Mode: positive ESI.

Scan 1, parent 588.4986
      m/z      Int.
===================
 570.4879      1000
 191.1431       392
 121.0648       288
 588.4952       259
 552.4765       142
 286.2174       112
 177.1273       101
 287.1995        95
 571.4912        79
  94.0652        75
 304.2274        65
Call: The ion is C37H66NO4+. (p = 0.92).
Annotated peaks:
94.0652 C6H8N+
121.0648 C8H9O+
177.1273 C12H17O+
191.1431 C13H19O+
286.2174 C19H28NO+
304.2274 C19H30NO2+
552.4765 C37H62NO2+ (2 H2O lost)
570.4879 C37H64NO3+ (H2O lost)
588.4952 C37H66NO4+ (precursor)

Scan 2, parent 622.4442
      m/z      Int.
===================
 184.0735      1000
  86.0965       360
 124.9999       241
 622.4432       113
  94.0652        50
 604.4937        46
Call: [M+H]+ of PC 24:0, C32H64NO8P (rule-based lipid annotation).
Annotated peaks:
86.0965 C5H12N+
94.0652 C6H8N+
124.9999 C2H6O4P+
184.0735 C5H15NO4P+
622.4432 C32H65NO8P+ (precursor)

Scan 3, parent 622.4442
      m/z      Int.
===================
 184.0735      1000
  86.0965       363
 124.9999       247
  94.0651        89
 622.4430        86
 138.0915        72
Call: phosphatidylcholine; PC 24:0; C32H64NO8P; [M+H]+. Sum composition; the individual chains are not resolved.
Annotated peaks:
86.0965 C5H12N+
94.0651 C6H8N+
124.9999 C2H6O4P+
138.0915 C8H12NO+
184.0735 C5H15NO4P+
622.4430 C32H65NO8P+ (precursor)

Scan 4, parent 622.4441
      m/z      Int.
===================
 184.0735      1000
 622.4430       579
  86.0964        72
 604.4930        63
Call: [M+H]+ of PC 24:0, C32H64NO8P. (p = 0.97).
Annotated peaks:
86.0964 C5H12N+
184.0735 C5H15NO4P+
622.4430 C32H65NO8P+ (precursor)

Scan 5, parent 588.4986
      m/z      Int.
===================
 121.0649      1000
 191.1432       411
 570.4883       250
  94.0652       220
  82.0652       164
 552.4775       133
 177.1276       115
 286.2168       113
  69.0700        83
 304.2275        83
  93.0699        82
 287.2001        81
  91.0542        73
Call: The ion is C37H66NO4+. (p = 0.92).
Annotated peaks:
69.0700 C5H9+
82.0652 C5H8N+
91.0542 C7H7+
93.0699 C7H9+
94.0652 C6H8N+
121.0649 C8H9O+
177.1276 C12H17O+
191.1432 C13H19O+
286.2168 C19H28NO+
287.2001 C19H27O2+
304.2275 C19H30NO2+
552.4775 C37H62NO2+ (2 H2O lost)
570.4883 C37H64NO3+ (H2O lost)

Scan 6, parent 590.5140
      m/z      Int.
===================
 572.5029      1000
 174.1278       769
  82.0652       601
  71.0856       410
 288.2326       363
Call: Ion formula probably C37H68NO4+. (p = 0.63).
Annotated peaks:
71.0856 C5H11+
82.0652 C5H8N+
174.1278 C12H16N+
288.2326 C19H30NO+
572.5029 C37H66NO3+ (H2O lost)

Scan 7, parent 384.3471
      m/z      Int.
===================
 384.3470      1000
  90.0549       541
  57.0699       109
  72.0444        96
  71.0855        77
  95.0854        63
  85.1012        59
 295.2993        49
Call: C23H46NO3+; most likely C23H45NO3 as [M+H]+. No structure assigned. Likely class: Carboxylic acids and derivatives. (p = 0.96).
Annotated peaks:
57.0699 C4H9+
71.0855 C5H11+
72.0444 C3H6NO+
85.1012 C6H13+
90.0549 C3H8NO2+
95.0854 C7H11+
295.2993 C20H39O+ (C3H7NO2 lost)
384.3470 C23H46NO3+ (precursor)

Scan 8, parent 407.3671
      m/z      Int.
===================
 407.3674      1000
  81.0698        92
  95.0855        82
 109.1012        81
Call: The ion is C30H47+. (p = 0.96).
Annotated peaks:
81.0698 C6H9+
95.0855 C7H11+
109.1012 C8H13+
407.3674 C30H47+ (precursor)

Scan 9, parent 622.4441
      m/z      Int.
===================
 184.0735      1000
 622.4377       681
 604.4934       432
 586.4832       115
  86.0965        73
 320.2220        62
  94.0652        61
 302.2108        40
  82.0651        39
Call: phosphatidylcholine; PC 24:0; C32H64NO8P; [M+H]+.
Annotated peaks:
86.0965 C5H12N+
94.0652 C6H8N+
184.0735 C5H15NO4P+
302.2108 C19H28NO2+
320.2220 C19H30NO3+
622.4377 C32H65NO8P+ (precursor)

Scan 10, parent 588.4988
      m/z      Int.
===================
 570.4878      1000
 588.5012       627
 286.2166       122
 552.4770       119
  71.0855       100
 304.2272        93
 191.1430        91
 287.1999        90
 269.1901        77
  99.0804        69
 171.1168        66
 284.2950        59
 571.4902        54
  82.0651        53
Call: Ion formula probably C37H66NO4+. (p = 0.78).
Annotated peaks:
71.0855 C5H11+
82.0651 C5H8N+
99.0804 C6H11O+
171.1168 C13H15+
191.1430 C13H19O+
269.1901 C19H25O+
284.2950 C18H38NO+
286.2166 C19H28NO+
287.1999 C19H27O2+
304.2272 C19H30NO2+
552.4770 C37H62NO2+ (2 H2O lost)
570.4878 C37H64NO3+ (H2O lost)
588.5012 C37H66NO4+ (precursor)

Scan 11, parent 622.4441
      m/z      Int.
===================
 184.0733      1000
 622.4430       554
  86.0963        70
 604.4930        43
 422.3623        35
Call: [M+H]+ of PC 24:0, C32H64NO8P. (p = 0.97).
Annotated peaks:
86.0963 C5H12N+
184.0733 C5H15NO4P+
622.4430 C32H65NO8P+ (precursor)

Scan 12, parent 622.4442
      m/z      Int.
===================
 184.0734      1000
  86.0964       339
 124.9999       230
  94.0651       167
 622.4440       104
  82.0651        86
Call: Level 3: PC 24:0 | C32H64NO8P | [M+H]+. Only the total of carbons and double bonds is known.
Annotated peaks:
82.0651 C5H8N+
86.0964 C5H12N+
94.0651 C6H8N+
124.9999 C2H6O4P+
184.0734 C5H15NO4P+
622.4440 C32H65NO8P+ (precursor)

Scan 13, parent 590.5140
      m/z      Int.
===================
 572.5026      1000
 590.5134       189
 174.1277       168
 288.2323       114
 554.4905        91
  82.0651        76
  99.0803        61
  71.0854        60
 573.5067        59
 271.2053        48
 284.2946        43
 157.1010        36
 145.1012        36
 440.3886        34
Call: The ion is C37H68NO4+. (p = 1.00).
Annotated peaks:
71.0854 C5H11+
82.0651 C5H8N+
99.0803 C6H11O+
174.1277 C12H16N+
271.2053 C19H27O+
284.2946 C18H38NO+
288.2323 C19H30NO+
572.5026 C37H66NO3+ (H2O lost)
590.5134 C37H68NO4+ (precursor)

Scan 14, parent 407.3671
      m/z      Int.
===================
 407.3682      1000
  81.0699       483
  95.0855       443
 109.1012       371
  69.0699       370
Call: The ion is C30H47+. (p = 0.99).
Annotated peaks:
69.0699 C5H9+
81.0699 C6H9+
95.0855 C7H11+
109.1012 C8H13+
407.3682 C30H47+ (precursor)

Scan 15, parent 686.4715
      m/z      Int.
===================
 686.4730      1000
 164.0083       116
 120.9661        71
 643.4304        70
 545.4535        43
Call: C35H70NNaO8P+; most likely C35H70NO8P as [M+Na]+. No structure assigned. Likely class: Glycerophospholipids. (p = 0.99).
Annotated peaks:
164.0083 C2H8NNaO4P+
545.4535 C33H62NaO4+
643.4304 C33H65NaO8P+ (C2H5N lost)
686.4730 C35H70NNaO8P+ (precursor)

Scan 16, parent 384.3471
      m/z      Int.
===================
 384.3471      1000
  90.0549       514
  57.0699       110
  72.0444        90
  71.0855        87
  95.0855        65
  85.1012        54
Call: C23H46NO3+; most likely C23H45NO3 as [M+H]+. No structure assigned. Likely class: Carboxylic acids and derivatives. (p = 0.96).
Annotated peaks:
57.0699 C4H9+
71.0855 C5H11+
72.0444 C3H6NO+
85.1012 C6H13+
90.0549 C3H8NO2+
95.0855 C7H11+
384.3471 C23H46NO3+ (precursor)

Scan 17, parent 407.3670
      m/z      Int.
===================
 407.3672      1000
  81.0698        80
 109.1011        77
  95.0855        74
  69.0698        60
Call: The ion is C30H47+. (p = 0.99).
Annotated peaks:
69.0698 C5H9+
81.0698 C6H9+
95.0855 C7H11+
109.1011 C8H13+
407.3672 C30H47+ (precursor)

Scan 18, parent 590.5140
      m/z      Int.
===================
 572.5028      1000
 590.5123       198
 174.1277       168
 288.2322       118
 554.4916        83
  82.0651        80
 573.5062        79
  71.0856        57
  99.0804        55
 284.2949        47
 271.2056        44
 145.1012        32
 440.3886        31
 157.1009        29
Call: The ion is C37H68NO4+. (p = 1.00).
Annotated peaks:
71.0856 C5H11+
82.0651 C5H8N+
99.0804 C6H11O+
174.1277 C12H16N+
271.2056 C19H27O+
284.2949 C18H38NO+
288.2322 C19H30NO+
554.4916 C37H64NO2+ (2 H2O lost)
572.5028 C37H66NO3+ (H2O lost)
590.5123 C37H68NO4+ (precursor)

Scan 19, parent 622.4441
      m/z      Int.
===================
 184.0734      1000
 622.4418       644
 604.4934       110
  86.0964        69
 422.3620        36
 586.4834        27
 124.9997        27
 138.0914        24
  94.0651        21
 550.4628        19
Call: phosphatidylcholine; PC 24:0; C32H64NO8P; [M+H]+. Sum composition; the individual chains are not resolved.
Annotated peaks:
86.0964 C5H12N+
184.0734 C5H15NO4P+
622.4418 C32H65NO8P+ (precursor)

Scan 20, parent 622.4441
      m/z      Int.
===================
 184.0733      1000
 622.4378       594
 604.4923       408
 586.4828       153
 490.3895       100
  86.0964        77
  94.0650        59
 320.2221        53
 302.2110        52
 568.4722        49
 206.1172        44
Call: Lipid: PC 24:0 (C32H64NO8P, [M+H]+).
Annotated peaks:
86.0964 C5H12N+
94.0650 C6H8N+
184.0733 C5H15NO4P+
206.1172 C12H16NO2+
302.2110 C19H28NO2+
320.2221 C19H30NO3+
490.3895 C30H52NO4+
622.4378 C32H65NO8P+ (precursor)

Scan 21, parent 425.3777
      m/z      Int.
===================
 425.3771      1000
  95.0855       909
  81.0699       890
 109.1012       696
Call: The ion is C30H49O+. (p = 0.99).
Annotated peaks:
81.0699 C6H9+
95.0855 C7H11+
109.1012 C8H13+
425.3771 C30H49O+ (precursor)

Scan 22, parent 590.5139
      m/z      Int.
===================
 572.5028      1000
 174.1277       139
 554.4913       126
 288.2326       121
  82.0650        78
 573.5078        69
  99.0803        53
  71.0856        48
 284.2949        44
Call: The ion is C37H68NO4+. (p = 1.00).
Annotated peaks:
71.0856 C5H11+
82.0650 C5H8N+
99.0803 C6H11O+
174.1277 C12H16N+
284.2949 C18H38NO+
288.2326 C19H30NO+
572.5028 C37H66NO3+ (H2O lost)

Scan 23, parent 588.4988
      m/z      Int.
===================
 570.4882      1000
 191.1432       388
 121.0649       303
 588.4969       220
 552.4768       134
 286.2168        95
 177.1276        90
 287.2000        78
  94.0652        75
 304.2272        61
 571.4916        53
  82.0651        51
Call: The ion is C37H66NO4+. (p = 0.92).
Annotated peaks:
82.0651 C5H8N+
94.0652 C6H8N+
121.0649 C8H9O+
177.1276 C12H17O+
191.1432 C13H19O+
286.2168 C19H28NO+
287.2000 C19H27O2+
304.2272 C19H30NO2+
552.4768 C37H62NO2+ (2 H2O lost)
570.4882 C37H64NO3+ (H2O lost)
588.4969 C37H66NO4+ (precursor)

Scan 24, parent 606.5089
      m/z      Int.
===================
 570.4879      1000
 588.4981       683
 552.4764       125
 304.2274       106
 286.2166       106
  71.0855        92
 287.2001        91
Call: The ion is C37H68NO5+. (p = 0.94).
Annotated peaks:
71.0855 C5H11+
286.2166 C19H28NO+
287.2001 C19H27O2+
304.2274 C19H30NO2+
552.4764 C37H62NO2+ (3 H2O lost)
570.4879 C37H64NO3+ (2 H2O lost)
588.4981 C37H66NO4+ (H2O lost)

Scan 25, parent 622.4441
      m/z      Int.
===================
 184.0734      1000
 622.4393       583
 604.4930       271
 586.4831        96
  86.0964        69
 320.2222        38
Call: Fragments are those of a phosphatidylcholine. Mass fits PC 24:0, C32H64NO8P, as [M+H]+. Only the total of carbons and double bonds is known.
Annotated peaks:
86.0964 C5H12N+
184.0734 C5H15NO4P+
622.4393 C32H65NO8P+ (precursor)

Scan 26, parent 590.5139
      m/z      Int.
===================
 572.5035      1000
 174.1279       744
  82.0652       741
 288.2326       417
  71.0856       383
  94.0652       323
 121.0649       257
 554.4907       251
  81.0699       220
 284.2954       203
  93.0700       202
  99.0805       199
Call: The ion is C37H68NO4+. (p = 0.92).
Annotated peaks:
71.0856 C5H11+
81.0699 C6H9+
82.0652 C5H8N+
93.0700 C7H9+
94.0652 C6H8N+
99.0805 C6H11O+
121.0649 C8H9O+
174.1279 C12H16N+
284.2954 C18H38NO+
288.2326 C19H30NO+
572.5035 C37H66NO3+ (H2O lost)

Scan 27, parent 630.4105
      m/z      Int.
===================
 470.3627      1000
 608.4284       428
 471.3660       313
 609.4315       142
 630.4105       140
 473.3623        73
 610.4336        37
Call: C31H62NNaO8P+; most likely C31H62NO8P as [M+Na]+. No structure assigned. Likely class: Glycerophospholipids. This ion alone may not settle the call. (p = 0.93).
Annotated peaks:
470.3627 C30H48NO3+
473.3623 C30H49O4+
630.4105 C31H62NNaO8P+ (precursor)

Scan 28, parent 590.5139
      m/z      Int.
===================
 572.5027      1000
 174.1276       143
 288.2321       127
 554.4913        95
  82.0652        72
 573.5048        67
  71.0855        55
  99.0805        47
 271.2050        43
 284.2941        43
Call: The ion is C37H68NO4+. (p = 1.00).
Annotated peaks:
71.0855 C5H11+
82.0652 C5H8N+
99.0805 C6H11O+
174.1276 C12H16N+
271.2050 C19H27O+
284.2941 C18H38NO+
288.2321 C19H30NO+
572.5027 C37H66NO3+ (H2O lost)

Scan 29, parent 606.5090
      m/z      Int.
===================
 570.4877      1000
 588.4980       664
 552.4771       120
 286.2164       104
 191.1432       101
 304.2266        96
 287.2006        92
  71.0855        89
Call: The ion is C37H68NO5+. (p = 0.94).
Annotated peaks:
71.0855 C5H11+
191.1432 C13H19O+
286.2164 C19H28NO+
287.2006 C19H27O2+
304.2266 C19H30NO2+
552.4771 C37H62NO2+ (3 H2O lost)
570.4877 C37H64NO3+ (2 H2O lost)
588.4980 C37H66NO4+ (H2O lost)
